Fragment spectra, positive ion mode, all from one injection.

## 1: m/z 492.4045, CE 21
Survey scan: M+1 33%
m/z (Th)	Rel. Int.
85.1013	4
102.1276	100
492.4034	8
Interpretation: Best ion formula, uncertain: C30H54NO4+. It comes off at 11.7 min.
Peak assignments: 85.1013 = C6H13+; 102.1276 = C6H16N+; 492.4034 = C30H54NO4+ (precursor)

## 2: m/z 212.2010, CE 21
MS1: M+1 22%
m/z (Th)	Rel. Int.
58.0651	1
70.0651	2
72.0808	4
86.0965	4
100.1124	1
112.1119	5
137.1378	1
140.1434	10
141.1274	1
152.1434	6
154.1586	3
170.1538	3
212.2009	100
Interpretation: The ion is C13H26NO+. It comes off at 11.7 min.
Peak assignments: 58.0651 = C3H8N+; 70.0651 = C4H8N+; 72.0808 = C4H10N+; 86.0965 = C5H12N+; 100.1124 = C6H14N+; 112.1119 = C7H14N+; 140.1434 = C9H18N+ (C4H8O lost); 141.1274 = C9H17O+ (C4H9N lost); 152.1434 = C10H18N+ (C3H8O lost); 154.1586 = C10H20N+ (C3H6O lost); 170.1538 = C10H20NO+ (C3H6 lost); 212.2009 = C13H26NO+ (precursor)

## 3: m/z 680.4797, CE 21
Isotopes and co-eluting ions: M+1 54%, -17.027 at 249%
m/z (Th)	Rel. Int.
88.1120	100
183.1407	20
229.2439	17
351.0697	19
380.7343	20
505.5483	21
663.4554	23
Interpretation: The ion is C42H67NO4P+. This ion alone may not settle the call. It comes off at 11.7 min.
Peak assignments: 663.4554 = C42H64O4P+ (NH3 lost)

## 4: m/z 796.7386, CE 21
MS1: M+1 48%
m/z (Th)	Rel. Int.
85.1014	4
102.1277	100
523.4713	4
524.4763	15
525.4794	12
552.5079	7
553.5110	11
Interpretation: The ion is C49H98NO6+. It comes off at 11.7 min.
Peak assignments: 85.1014 = C6H13+

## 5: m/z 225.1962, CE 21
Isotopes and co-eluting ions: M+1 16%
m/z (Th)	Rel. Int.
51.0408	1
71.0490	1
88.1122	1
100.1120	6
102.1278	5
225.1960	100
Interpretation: [M+H]+ of C13H24N2O: Dicyclohexylurea, O=C(NC1CCCCC1)NC1CCCCC1. It comes off at 11.8 min.
Peak assignments: 71.0490 = C4H7O+; 88.1122 = C5H14N+; 100.1120 = C6H14N+ from *NC1CCCCC1; 102.1278 = C6H16N+; 225.1960 = C13H25N2O+ (precursor)
Structure candidates for C13H24N2O [M+H]+, most likely first: Dicyclohexylurea, O=C(NC1CCCCC1)NC1CCCCC1 (0.92); none of these (0.08)

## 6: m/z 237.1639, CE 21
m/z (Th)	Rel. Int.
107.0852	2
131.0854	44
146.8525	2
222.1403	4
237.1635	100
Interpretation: The ion is C18H21+. It comes off at 11.8 min.
Peak assignments: 107.0852 = C8H11+; 131.0854 = C10H11+; 237.1635 = C18H21+ (precursor)

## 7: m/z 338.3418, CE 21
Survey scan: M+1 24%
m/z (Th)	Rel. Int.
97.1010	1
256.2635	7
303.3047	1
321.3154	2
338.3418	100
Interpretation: The ion is C22H44NO+. It comes off at 11.8 min.
Peak assignments: 97.1010 = C7H13+; 256.2635 = C16H34NO+ (C6H10 lost); 303.3047 = C22H39+ (H2O + NH3 lost); 321.3154 = C22H41O+ (NH3 lost); 338.3418 = C22H44NO+ (precursor)

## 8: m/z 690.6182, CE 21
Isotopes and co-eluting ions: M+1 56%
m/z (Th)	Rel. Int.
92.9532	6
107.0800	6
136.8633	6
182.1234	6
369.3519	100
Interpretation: CE 20:4, C47H76O2, [M+NH4]+; cholesteryl ester by its class-specific fragments. It comes off at 11.8 min.
Peak assignments: 369.3519 = C27H45+

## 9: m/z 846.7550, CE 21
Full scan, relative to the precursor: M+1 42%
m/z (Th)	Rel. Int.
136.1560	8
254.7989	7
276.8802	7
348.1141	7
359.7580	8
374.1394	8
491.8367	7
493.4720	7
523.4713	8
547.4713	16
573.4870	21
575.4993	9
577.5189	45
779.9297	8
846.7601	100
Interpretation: triacylglycerol; TG 50:3; C53H96O6; [M+NH4]+. It comes off at 11.8 min.
Peak assignments: 523.4713 = C33H63O4+; 547.4713 = C35H63O4+; 573.4870 = C37H65O4+; 577.5189 = C37H69O4+; 846.7601 = C53H100NO6+ (precursor)

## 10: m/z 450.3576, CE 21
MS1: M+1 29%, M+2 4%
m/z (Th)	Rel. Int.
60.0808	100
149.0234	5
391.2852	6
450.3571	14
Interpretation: The ion is C27H48NO4+. It comes off at 11.8 min.
Peak assignments: 60.0808 = C3H10N+; 149.0234 = C8H5O3+; 391.2852 = C24H39O4+ (C3H9N lost); 450.3571 = C27H48NO4+ (precursor)

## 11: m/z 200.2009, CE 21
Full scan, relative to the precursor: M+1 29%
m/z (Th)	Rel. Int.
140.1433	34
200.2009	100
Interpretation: The ion is C12H26NO+. It comes off at 11.8 min.
Peak assignments: 140.1433 = C9H18N+ (C3H8O lost); 200.2009 = C12H26NO+ (precursor)

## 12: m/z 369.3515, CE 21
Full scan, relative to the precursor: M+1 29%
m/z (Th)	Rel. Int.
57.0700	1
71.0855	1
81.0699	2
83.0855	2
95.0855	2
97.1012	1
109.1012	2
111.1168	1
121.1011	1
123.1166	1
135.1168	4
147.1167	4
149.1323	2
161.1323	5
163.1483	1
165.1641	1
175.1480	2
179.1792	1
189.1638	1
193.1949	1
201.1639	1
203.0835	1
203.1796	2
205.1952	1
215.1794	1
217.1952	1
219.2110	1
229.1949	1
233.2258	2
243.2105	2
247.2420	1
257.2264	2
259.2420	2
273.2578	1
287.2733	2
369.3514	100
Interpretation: The ion is C27H45+. Likely class: Steroids and steroid derivatives. May be an in-source fragment. It comes off at 11.9 min.
Peak assignments: 57.0700 = C4H9+; 71.0855 = C5H11+; 81.0699 = C6H9+; 83.0855 = C6H11+; 95.0855 = C7H11+; 97.1012 = C7H13+; 109.1012 = C8H13+; 111.1168 = C8H15+; 121.1011 = C9H13+; 123.1166 = C9H15+; 135.1168 = C10H15+; 147.1167 = C11H15+; 149.1323 = C11H17+; 161.1323 = C12H17+; 163.1483 = C12H19+; 165.1641 = C12H21+; 175.1480 = C13H19+; 179.1792 = C13H23+; 189.1638 = C14H21+; 193.1949 = C14H25+; 201.1639 = C15H21+; 203.1796 = C15H23+; 205.1952 = C15H25+; 215.1794 = C16H23+; 217.1952 = C16H25+; 219.2110 = C16H27+; 229.1949 = C17H25+; 233.2258 = C17H29+; 243.2105 = C18H27+; 247.2420 = C18H31+; 257.2264 = C19H29+; 259.2420 = C19H31+; 273.2578 = C20H33+ (C7H12 lost); 287.2733 = C21H35+ (C6H10 lost); 369.3514 = C27H45+ (precursor)

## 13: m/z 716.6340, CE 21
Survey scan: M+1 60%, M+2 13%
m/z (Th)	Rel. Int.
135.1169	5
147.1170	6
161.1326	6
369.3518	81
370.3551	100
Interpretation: cholesteryl ester; CE 22:5; C49H78O2; [M+NH4]+. It comes off at 11.9 min.
Peak assignments: 135.1169 = C10H15+; 147.1170 = C11H15+; 161.1326 = C12H17+; 369.3518 = C27H45+

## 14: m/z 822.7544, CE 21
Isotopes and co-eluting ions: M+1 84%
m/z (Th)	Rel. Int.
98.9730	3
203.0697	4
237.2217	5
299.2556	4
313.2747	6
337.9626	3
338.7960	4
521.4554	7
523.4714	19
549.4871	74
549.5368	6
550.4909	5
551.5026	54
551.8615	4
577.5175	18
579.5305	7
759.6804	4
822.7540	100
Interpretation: Level 3: TG 48:1 | C51H96O6 | [M+NH4]+. Sum composition; the individual chains are not resolved. It comes off at 11.9 min.
Peak assignments: 203.0697 = C12H11O3+; 237.2217 = C16H29O+; 521.4554 = C33H61O4+; 523.4714 = C33H63O4+; 549.4871 = C35H65O4+; 551.5026 = C35H67O4+; 577.5175 = C37H69O4+; 822.7540 = C51H100NO6+ (precursor)

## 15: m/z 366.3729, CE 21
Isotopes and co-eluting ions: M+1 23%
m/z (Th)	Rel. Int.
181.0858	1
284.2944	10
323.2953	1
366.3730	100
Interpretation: The ion is C24H48NO+. It comes off at 11.9 min.
Peak assignments: 284.2944 = C18H38NO+ (C6H10 lost); 366.3730 = C24H48NO+ (precursor)

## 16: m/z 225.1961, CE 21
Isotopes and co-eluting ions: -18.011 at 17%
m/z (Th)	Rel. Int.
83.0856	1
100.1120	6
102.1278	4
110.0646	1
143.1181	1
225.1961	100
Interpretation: [M+H]+ of C13H24N2O: Dicyclohexylurea, O=C(NC1CCCCC1)NC1CCCCC1. It comes off at 11.9 min.
Peak assignments: 83.0856 = C6H11+ from *C1CCCCC1; 100.1120 = C6H14N+ from *NC1CCCCC1; 102.1278 = C6H16N+; 143.1181 = C7H15N2O+ from *NC(=O)NC1CCCCC1; 225.1961 = C13H25N2O+ (precursor)
Structure candidates for C13H24N2O [M+H]+, most likely first: Dicyclohexylurea, O=C(NC1CCCCC1)NC1CCCCC1 (0.91); none of these (0.09)

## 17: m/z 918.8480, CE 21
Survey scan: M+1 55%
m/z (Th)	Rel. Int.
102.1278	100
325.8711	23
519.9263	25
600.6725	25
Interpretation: The ion is C58H112NO6+. Likely class: Glycerolipids. It comes off at 11.9 min.

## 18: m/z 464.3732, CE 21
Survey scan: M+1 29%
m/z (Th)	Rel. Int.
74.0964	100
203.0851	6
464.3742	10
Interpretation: Best ion formula, uncertain: C28H50NO4+. It comes off at 11.9 min.
Peak assignments: 74.0964 = C4H12N+; 464.3742 = C28H50NO4+ (precursor)

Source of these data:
Sample origin: Homo sapiens; human cytomegalovirus
Mass spectrometer: Thermo Orbitrap Exploris 240
Run details: time: 72 hours post infection; strain: primary human foreskin fibroblasts (HFF); material: cultured primary fibroblast cells; treatment: HCMV infection with vehicle (water); method: positive mode, reversed phase C18; dna synthesis inhibtor: H20 Time
Data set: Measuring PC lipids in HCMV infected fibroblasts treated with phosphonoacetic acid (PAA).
